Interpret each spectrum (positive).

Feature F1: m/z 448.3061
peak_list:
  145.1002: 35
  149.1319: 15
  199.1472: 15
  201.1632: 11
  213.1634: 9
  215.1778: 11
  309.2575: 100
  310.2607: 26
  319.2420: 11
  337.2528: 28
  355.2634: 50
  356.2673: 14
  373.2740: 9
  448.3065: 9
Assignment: Ion formula C26H42NO5+; adduct and structure open. Class: Steroids and steroid derivatives. Observed at 5.0 min.
Annotated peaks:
  145.1002 C11H13+
  149.1319 C11H17+
  199.1472 C15H19+
  201.1632 C15H21+
  213.1634 C16H21+
  215.1778 C16H23+
  309.2575 C23H33+
  319.2420 C24H31+
  337.2528 C24H33O+
  355.2634 C24H35O2+ (loss of C2H7NO3)
  373.2740 C24H37O3+ (loss of C2H5NO2)
  448.3065 C26H42NO5+ precursor

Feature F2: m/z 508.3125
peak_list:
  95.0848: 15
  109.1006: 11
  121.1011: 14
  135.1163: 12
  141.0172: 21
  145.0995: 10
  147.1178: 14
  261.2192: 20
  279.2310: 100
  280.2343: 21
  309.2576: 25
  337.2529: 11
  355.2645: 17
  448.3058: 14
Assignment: C24H46NO10+; most likely C24H42O10 as [M+NH4]+. No structure assigned. Observed at 5.0 min.
Ranked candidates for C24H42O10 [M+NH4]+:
  10% 12-Hydroxy-13-O-glucuronoside-octadec-9Z-enoate, CCCCCC(O)C(CC=CCCCCCCCC(=O)O)OC1OC(C(=O)O)C(O)C(O)C1O
  8% 9-Hydroxy-10-O-glucuronoside-12Z-octadecenoate, CCCCCC=CCC(OC1OC(C(=O)O)C(O)C(O)C1O)C(O)CCCCCCCC(=O)O
  8% 12-O-Glucuronoside-13-hydroxyoctadec-9Z-enoate, CCCCCC(OC1OC(C(=O)O)C(O)C(O)C1O)C(O)CC=CCCCCCCCC(=O)O
  7% 10-Hydroxy-octadec-12Z-enoate-9-glucuronide, CCCCCC=CCC(O)C(CCCCCCCC(=O)O)OC1OC(C(=O)O)C(O)C(O)C1O
  67% other
Annotated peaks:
  95.0848 C7H11+
  109.1006 C8H13+
  121.1011 C9H13+
  135.1163 C10H15+
  141.0172 C6H5O4+
  145.0995 C11H13+
  261.2192 C18H29O+
  279.2310 C18H31O2+
  309.2576 C23H33+

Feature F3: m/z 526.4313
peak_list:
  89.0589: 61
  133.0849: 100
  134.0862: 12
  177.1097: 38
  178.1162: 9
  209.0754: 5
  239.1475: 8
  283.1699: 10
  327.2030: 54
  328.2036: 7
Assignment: C27H60NO8+; most likely C27H56O8 as [M+NH4]+. No structure assigned. Observed at 7.5 min.
Ranked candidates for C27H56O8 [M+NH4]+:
  19% CCCCCCCCCCCCCOCCOCCOCCOCCOCCOCCOCCO
  10% CCCCCCCCCCCC(C)OCCOCCOCCOCCOCCOCCOCCO (in silico)
  71% other
Annotated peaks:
  239.1475 C10H23O6+

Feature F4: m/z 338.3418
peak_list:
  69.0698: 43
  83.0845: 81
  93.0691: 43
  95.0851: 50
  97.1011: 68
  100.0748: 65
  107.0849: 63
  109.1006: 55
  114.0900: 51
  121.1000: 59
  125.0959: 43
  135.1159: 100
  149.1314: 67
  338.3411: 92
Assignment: Ion formula C22H44NO+; adduct and structure open. Observed at 9.1 min.
Annotated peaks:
  69.0698 C5H9+
  83.0845 C6H11+
  93.0691 C7H9+
  95.0851 C7H11+
  97.1011 C7H13+
  100.0748 C5H10NO+
  107.0849 C8H11+
  109.1006 C8H13+
  114.0900 C6H12NO+
  121.1000 C9H13+
  125.0959 C8H13O+
  135.1159 C10H15+
  149.1314 C11H17+
  338.3411 C22H44NO+ precursor

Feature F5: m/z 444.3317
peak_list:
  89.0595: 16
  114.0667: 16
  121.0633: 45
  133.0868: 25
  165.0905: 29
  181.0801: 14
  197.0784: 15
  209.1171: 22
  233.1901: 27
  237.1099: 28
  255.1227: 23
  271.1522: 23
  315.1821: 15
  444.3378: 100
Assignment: Ion formula C24H46NO6+; adduct and structure open. Observed at 10.1 min.
Annotated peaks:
  121.0633 C8H9O+
  165.0905 C10H13O2+
  197.0784 C10H13O4+
  209.1171 C12H17O3+
  233.1901 C16H25O+
  237.1099 C13H17O4+
  271.1522 C14H23O5+

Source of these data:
Species: Homo sapiens
Acquired on: maXis
Study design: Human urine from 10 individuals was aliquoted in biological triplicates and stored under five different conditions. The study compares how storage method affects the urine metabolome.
Treatment: flash freeze
Material: urine
Project: Urine Storage Study 5.16.22
Tags: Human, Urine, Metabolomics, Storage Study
